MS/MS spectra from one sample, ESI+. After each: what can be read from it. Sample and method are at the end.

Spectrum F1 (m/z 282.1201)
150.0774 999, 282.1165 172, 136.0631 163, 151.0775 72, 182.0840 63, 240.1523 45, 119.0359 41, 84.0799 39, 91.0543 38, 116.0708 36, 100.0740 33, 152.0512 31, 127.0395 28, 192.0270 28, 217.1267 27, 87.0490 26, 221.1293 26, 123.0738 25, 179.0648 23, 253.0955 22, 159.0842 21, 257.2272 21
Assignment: The ion is C11H16N5O4+. Confidence 1.00. Observed at 0.6 min.
Annotated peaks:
- 119.0359 C5H3N4+
- 136.0631 C7H8N2O+•
- 150.0774 C6H8N5+
- 282.1165 C11H16N5O4+ precursor

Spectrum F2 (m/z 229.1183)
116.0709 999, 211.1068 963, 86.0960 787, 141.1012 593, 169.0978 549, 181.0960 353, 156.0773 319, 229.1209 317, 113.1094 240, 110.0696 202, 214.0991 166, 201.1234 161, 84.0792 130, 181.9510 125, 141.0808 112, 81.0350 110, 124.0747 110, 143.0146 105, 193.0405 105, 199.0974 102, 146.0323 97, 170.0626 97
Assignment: Likely formula C10H16N2O4 ([M+H]+, ion C10H17N2O4+). Confidence 0.81. Observed at 1.2 min.
Annotated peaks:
- 86.0960 C5H12N+
- 116.0709 C5H10NO2+
- 124.0747 C7H10NO+
- 141.1012 C7H13N2O+ (C3H4O3 lost)
- 169.0978 C8H13N2O2+ (C2H4O2 lost)
- 181.0960 C9H13N2O2+ (CH4O2 lost)
- 201.1234 C9H17N2O3+ (CO lost)
- 211.1068 C10H15N2O3+ (H2O lost)
- 229.1209 C10H17N2O4+ precursor

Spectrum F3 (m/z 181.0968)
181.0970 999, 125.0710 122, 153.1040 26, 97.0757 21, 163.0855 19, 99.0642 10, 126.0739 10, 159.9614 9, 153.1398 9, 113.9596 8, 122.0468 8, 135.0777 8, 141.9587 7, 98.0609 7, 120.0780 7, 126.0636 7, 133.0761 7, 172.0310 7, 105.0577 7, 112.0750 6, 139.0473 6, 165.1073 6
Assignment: The ion is C9H13N2O2+. May be an in-source fragment. Confidence 0.98. Observed at 2.1 min.
Annotated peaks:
- 97.0757 C5H9N2+ (C4H4O2 lost)
- 98.0609 C5H8NO+ (C4H5NO lost)
- 112.0750 C6H10NO+ (C3H3NO lost)
- 125.0710 C6H9N2O+ (C3H4O lost)
- 133.0761 C8H9N2+ (CH4O2 lost)
- 163.0855 C9H11N2O+ (H2O lost)
- 181.0970 C9H13N2O2+ precursor

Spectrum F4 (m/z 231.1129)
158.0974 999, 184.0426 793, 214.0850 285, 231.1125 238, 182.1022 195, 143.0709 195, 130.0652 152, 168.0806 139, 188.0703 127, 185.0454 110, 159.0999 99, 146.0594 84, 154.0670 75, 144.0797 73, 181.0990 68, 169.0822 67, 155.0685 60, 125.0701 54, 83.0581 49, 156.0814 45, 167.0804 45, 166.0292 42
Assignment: Likely formula C13H14N2O2 ([M+H]+, ion C13H15N2O2+). Confidence 0.90. Observed at 2.2 min.
Chance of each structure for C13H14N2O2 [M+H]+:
- Tetrahydroharman-3-carboxylic acid, CC1NC(C(=O)O)Cc2c1[nH]c1ccccc21 0.21
- other 0.79
Annotated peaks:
- 125.0701 C6H9N2O+
- 130.0652 C9H8N+
- 144.0797 C10H10N+ (C3H5NO2 lost)
- 146.0594 C9H8NO+ (C4H7NO lost)
- 156.0814 C11H10N+ (C2H5NO2 lost)
- 158.0974 C11H12N+ (C2H3NO2 lost)
- 167.0804 C8H11N2O2+ (C5H4 lost)
- 168.0806 C12H10N+ (CH5NO2 lost)
- 188.0703 C11H10NO2+ (C2H5N lost)
- 214.0850 C13H12NO2+ (NH3 lost)
- 231.1125 C13H15N2O2+ precursor

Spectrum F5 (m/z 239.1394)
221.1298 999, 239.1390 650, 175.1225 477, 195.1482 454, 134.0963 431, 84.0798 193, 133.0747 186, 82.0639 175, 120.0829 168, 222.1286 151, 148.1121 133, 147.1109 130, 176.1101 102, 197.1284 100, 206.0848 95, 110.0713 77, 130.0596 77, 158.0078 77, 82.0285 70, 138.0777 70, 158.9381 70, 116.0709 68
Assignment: Tentative composition C12H19N2O3+. Confidence 0.63. Observed at 2.2 min.
Annotated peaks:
- 82.0285 C4H4NO+
- 82.0639 C5H8N+
- 84.0798 C5H10N+
- 116.0709 C5H10NO2+
- 134.0963 C9H12N+
- 148.1121 C10H14N+ (C2H5NO3 lost)
- 175.1225 C11H15N2+ (CH2O2 + H2O lost)
- 195.1482 C11H19N2O+ (CO2 lost)
- 197.1284 C10H17N2O2+ (C2H2O lost)
- 221.1298 C12H17N2O2+ (H2O lost)
- 239.1390 C12H19N2O3+ precursor

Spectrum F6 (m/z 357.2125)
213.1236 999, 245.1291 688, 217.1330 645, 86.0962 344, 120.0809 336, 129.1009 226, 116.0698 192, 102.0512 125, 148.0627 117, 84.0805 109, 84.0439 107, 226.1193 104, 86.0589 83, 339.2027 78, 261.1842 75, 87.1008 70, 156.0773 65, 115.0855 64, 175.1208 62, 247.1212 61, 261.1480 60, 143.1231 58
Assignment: Likely formula C16H28N4O5 ([M+H]+, ion C16H29N4O5+). Confidence 0.92. Observed at 2.3 min.
Annotated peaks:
- 84.0439 C4H6NO+
- 84.0805 C5H10N+
- 86.0962 C5H12N+
- 115.0855 C5H11N2O+
- 116.0698 C5H10NO2+
- 120.0809 C8H10N+
- 148.0627 C8H8N2O+•
- 156.0773 C6H10N3O2+
- 213.1236 C10H17N2O3+
- 217.1330 C13H17N2O+
- 226.1193 C10H16N3O3+
- 245.1291 C14H17N2O2+
- 339.2027 C16H27N4O4+ (H2O lost)

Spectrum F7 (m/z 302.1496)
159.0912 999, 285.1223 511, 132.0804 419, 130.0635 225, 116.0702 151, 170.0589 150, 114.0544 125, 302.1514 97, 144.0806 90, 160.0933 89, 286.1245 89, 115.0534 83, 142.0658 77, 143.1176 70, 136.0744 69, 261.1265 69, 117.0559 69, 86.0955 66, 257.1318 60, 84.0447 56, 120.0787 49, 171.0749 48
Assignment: Tentative: trp-pro (C16H19N3O3, [M+H]+), NC(Cc1c[nH]c2ccccc12)C(=O)N1CCCC1C(=O)O, or a close isomer. Class: Organic acids and derivatives / Carboxylic acids and derivatives. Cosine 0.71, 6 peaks. Observed at 2.4 min.
Annotated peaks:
- 132.0804 C9H10N+
- 144.0806 C10H10N+
- 159.0912 C10H11N2+
- 170.0589 C11H8NO+
- 285.1223 C16H17N2O3+ (NH3 lost)
- 302.1514 C16H20N3O3+ precursor

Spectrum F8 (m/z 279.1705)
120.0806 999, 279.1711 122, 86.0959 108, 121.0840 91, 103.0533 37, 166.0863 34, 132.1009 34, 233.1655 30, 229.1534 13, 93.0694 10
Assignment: [M+H]+ of H-Phe-Leu-OH (C15H22N2O3); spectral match. CC(C)CC(NC(=O)C(N)Cc1ccccc1)C(=O)O Could also be Phenylalanylisoleucine (CCC(C)C(NC(=O)C(N)Cc1ccccc1)C(=O)O). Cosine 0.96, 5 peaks. Observed at 2.4 min.
Annotated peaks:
- 86.0959 C5H12N+
- 103.0533 C8H7+
- 120.0806 C8H10N+
- 132.1009 C6H14NO2+
- 233.1655 C14H21N2O+ (CH2O2 lost)
- 279.1711 C15H23N2O3+ precursor

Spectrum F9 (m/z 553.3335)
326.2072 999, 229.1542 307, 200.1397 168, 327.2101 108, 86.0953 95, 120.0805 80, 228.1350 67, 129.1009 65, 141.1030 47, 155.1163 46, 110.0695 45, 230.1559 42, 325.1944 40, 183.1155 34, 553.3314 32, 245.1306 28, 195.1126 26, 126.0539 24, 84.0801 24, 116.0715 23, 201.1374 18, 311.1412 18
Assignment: Likely formula C26H44N6O7 ([M+H]+, ion C26H45N6O7+). Likely class: Polypeptides. Confidence 0.96. Observed at 2.6 min.
Chance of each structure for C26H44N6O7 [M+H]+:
- CCC(C)C(NC(=O)C(N)CC(N)=O)C(=O)N1CCCC1C(=O)N1CCCC1C(=O)NC(CC(C)C)C(=O)O 0.30
- CCC(C)C(NC(=O)C1CCCN1C(=O)C1CCCN1C(=O)C(NC(=O)C(N)CC(N)=O)C(C)CC)C(=O)O (in silico) 0.08
- other 0.62
Annotated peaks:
- 86.0953 C5H12N+
- 120.0805 C8H10N+
- 141.1030 C7H13N2O+
- 200.1397 C9H18N3O2+
- 228.1350 C10H18N3O3+
- 229.1542 C11H21N2O3+
- 326.2072 C16H28N3O4+
- 553.3314 C26H45N6O7+ precursor

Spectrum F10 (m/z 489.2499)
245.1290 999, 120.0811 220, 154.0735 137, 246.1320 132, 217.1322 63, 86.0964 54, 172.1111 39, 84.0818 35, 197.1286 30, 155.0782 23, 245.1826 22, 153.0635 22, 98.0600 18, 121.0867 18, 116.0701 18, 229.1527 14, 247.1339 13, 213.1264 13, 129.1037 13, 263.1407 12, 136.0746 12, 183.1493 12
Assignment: The ion is C28H33N4O4+. Likely class: Carboxylic acids and derivatives. Confidence 1.00. Observed at 2.6 min.
Annotated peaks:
- 86.0964 C5H12N+
- 120.0811 C8H10N+
- 154.0735 C7H10N2O2+•
- 217.1322 C13H17N2O+
- 245.1290 C14H17N2O2+

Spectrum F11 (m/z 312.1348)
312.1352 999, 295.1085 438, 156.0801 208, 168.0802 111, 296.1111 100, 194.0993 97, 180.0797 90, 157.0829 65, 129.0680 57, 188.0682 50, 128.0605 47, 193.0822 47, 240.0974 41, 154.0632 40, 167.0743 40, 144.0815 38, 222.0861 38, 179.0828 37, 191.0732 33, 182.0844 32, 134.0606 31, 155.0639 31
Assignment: The ion is C17H18N3O3+. Confidence 0.99. Observed at 2.9 min.
Annotated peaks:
- 134.0606 C8H8NO+
- 144.0815 C10H10N+
- 156.0801 C11H10N+
- 168.0802 C12H10N+
- 179.0828 C9H11N2O2+
- 180.0797 C13H10N+
- 222.0861 C10H12N3O3+ (C7H6 lost)
- 295.1085 C17H15N2O3+ (NH3 lost)
- 312.1352 C17H18N3O3+ precursor

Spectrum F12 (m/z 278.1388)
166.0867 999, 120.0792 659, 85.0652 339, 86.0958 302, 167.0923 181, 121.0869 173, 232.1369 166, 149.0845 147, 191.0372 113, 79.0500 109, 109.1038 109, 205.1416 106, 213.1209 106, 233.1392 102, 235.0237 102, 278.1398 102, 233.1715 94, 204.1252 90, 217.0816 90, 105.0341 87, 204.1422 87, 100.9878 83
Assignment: Likely formula C15H19NO4 ([M+H]+, ion C15H20NO4+). Confidence 0.97. Observed at 3.4 min.
Annotated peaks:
- 85.0652 C5H9O+
- 86.0958 C5H12N+
- 100.9878 C3HO4+
- 105.0341 C7H5O+
- 121.0869 C5H13O3+
- 149.0845 C9H11NO+•
- 166.0867 C9H12NO2+
- 233.1392 C14H19NO2+•
- 278.1398 C15H20NO4+ precursor

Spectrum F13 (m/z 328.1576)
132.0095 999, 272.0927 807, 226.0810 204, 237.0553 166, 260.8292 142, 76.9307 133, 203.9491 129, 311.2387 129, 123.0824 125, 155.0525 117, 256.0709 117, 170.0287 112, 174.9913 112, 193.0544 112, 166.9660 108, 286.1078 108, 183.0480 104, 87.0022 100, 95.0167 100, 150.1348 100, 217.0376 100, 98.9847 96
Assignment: Not annotated. Observed at 3.7 min.

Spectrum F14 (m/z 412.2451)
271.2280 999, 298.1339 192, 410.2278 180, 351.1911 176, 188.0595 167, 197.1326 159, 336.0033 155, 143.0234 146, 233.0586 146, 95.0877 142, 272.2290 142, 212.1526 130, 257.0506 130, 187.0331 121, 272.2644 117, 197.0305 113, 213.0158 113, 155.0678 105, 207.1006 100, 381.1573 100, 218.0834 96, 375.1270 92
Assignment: LPE 13:0, C18H38NO7P, [M+H]+; lysophosphatidylethanolamine by its class-specific fragments. The spectrum gives chain length, not branching or attachment site. Observed at 3.8 min.
Annotated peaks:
- 197.1326 C15H17+
- 207.1006 C12H15O3+
- 213.0158 C5H10O7P+
- 271.2280 C16H31O3+
- 298.1339 C15H23O4P+•
- 351.1911 C16H32O6P+ (C2H7NO lost)

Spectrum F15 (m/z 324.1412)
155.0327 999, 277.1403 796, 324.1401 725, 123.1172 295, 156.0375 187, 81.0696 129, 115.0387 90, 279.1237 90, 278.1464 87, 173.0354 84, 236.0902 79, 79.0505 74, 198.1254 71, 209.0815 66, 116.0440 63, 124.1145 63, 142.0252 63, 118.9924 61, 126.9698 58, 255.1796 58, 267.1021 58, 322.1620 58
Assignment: Likely formula C14H23NO6 ([M+Na]+, ion C14H23NNaO6+). Likely class: Fatty Acyls. Confidence 0.92. Observed at 3.9 min.
Annotated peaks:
- 81.0696 C6H9+
- 115.0387 C5H7O3+
- 123.1172 C9H15+
- 198.1254 C12H17NNa+
- 209.0815 C11H13O4+
- 324.1401 C14H23NNaO6+ precursor

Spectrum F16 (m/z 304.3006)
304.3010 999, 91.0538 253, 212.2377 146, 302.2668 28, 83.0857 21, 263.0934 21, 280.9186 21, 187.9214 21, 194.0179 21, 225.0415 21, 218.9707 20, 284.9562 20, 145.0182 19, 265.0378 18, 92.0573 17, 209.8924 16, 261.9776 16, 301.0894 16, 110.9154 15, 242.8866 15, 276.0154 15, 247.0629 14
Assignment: The ion is C21H38N+. Likely class: Benzene and substituted derivatives. Confidence 1.00. Observed at 4.3 min.
Annotated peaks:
- 83.0857 C6H11+
- 91.0538 C7H7+
- 212.2377 C14H30N+ (C7H8 lost)
- 304.3010 C21H38N+ precursor

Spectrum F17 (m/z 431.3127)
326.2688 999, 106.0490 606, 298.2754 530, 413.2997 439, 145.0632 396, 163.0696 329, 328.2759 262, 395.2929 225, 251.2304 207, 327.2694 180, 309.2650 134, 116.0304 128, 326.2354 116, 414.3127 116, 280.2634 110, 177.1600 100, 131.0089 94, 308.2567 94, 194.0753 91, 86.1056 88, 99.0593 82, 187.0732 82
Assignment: Likely formula C22H42N2O6 ([M+H]+, ion C22H43N2O6+). Likely class: Carboxylic acids and derivatives. Confidence 0.94. Observed at 4.8 min.
Chance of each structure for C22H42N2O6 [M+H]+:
- N-3-hydroxy-13-methyl-hexadecanoyl glycyl-serine, CC(C)CCCCCCCCCCCC(O)CC(=O)NCC(=O)NC(CO)C(=O)O 0.46
- CCCCCCCCCCCCCCC(O)CC(=O)NCC(=O)NC(CO)C(=O)O (in silico) 0.04
- other 0.50
Annotated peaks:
- 106.0490 C3H8NO3+
- 131.0089 C3H3N2O4+
- 177.1600 C8H21N2O2+
- 280.2634 C18H34NO+
- 298.2754 C18H36NO2+
- 308.2567 C19H34NO2+
- 326.2354 C21H30N2O+•
- 326.2688 C19H36NO3+
- 395.2929 C22H39N2O4+ (2 H2O lost)
- 413.2997 C22H41N2O5+ (H2O lost)

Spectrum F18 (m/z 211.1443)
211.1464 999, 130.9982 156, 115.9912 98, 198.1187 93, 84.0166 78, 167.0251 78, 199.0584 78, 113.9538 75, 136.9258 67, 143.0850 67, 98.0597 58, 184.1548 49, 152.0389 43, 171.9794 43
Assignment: Unknown. Observed at 5.4 min.

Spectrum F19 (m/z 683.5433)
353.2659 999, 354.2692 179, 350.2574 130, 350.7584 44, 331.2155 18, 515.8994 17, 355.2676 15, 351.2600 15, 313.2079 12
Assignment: The ion is C38H76NaO8+. Confidence 0.99. Observed at 6.2 min.

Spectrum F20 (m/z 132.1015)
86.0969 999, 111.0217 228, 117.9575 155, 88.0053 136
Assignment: Likely formula C6H13NO2 ([M+H]+, ion C6H14NO2+). Likely class: Carboxylic acids and derivatives. Confidence 0.97. Observed at 7.9 min.
Chance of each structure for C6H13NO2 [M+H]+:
- Isoleucine, CCC(C)C(N)C(=O)O 0.30
- Leucine, CC(C)CC(N)C(=O)O 0.04
- other 0.66
Annotated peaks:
- 86.0969 C5H12N+ (CH2O2 lost)

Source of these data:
Species named by the depositors: Homo sapiens
Instrument: maXis
Preparation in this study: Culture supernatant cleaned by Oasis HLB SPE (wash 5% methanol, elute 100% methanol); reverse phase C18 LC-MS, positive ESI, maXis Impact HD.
Strain: Prevotella sp. F0108
Material: culture supernatant
Method: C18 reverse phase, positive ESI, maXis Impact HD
Extract: SPE, 100% methanol elution
Setting: anaerobic
Medium: reinforced clostridial medium
Dataset: HMP cultures full set
Tags: bacteria, cultures, gut
